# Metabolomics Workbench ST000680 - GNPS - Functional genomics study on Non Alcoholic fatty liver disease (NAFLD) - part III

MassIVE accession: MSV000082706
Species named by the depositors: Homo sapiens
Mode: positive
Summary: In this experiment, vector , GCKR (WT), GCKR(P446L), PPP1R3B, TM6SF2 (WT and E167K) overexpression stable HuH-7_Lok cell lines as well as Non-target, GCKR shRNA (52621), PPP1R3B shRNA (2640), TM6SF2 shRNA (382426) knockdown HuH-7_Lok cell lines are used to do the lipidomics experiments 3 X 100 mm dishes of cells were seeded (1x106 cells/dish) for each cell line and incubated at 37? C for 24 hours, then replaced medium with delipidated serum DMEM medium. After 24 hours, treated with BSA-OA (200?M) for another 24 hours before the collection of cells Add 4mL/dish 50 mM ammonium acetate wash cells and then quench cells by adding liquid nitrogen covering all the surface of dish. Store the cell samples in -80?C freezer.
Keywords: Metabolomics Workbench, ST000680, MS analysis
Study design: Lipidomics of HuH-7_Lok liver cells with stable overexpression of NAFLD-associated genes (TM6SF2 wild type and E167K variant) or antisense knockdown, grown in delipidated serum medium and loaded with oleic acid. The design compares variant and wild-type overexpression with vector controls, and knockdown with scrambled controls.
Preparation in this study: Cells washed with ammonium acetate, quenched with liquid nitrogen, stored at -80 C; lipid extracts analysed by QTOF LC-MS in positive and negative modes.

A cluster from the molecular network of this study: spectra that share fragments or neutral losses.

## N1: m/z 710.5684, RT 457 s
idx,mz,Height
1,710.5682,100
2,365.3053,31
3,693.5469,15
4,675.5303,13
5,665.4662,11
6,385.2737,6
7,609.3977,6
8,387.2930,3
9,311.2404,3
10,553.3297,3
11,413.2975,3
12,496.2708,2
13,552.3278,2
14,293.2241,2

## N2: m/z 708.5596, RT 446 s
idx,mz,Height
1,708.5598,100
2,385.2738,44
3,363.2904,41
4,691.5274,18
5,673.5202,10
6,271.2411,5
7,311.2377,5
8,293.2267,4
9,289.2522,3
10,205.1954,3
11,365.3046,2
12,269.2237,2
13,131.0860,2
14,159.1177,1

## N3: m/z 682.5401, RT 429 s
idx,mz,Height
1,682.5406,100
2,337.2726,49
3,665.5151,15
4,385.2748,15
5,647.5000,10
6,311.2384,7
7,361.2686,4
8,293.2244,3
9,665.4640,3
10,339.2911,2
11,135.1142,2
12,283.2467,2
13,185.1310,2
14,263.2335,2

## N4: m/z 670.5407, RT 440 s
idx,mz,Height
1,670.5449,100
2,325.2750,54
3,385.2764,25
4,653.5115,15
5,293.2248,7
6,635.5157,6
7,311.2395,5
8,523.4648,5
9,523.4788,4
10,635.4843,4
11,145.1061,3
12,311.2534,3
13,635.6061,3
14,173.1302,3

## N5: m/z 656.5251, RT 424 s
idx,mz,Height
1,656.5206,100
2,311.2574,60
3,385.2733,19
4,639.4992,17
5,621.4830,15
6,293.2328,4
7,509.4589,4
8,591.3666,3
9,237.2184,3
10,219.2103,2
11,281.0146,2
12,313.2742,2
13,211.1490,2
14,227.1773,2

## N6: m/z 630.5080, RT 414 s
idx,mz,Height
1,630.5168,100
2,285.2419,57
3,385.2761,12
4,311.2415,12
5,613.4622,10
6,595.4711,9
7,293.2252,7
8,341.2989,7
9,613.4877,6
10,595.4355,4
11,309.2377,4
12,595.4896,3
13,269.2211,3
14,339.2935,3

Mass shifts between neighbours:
N2 - N3: 26.0195 (+C2H2)
N3 - N6: 52.0321 (+C4H4)
N1 - N3: 28.0283 (+C2H4)
N2 - N5: 52.0345 (+C4H4)
N2 - N4: 38.0189 (+C3H2)

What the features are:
N3: Tentative composition C43H72NO5+.
N2: Level 3: DG 20:3_22:6 | C45H70O5 | [M+NH4]+.
N6: DG 14:0_22:6, C39H64O5, [M+NH4]+; diacylglycerol by its class-specific fragments.
N1: Fragments are those of a diacylglycerol. Mass fits DG 20:2_22:6, C45H72O5, as [M+NH4]+.
N5: diacylglycerol; DG 16:1_22:6; C41H66O5; [M+NH4]+.
N4: Level 3: DG 17:1_22:6 | C42H68O5 | [M+NH4]+. Chain lengths come from the fragments; sn-positions and double-bond positions are open.
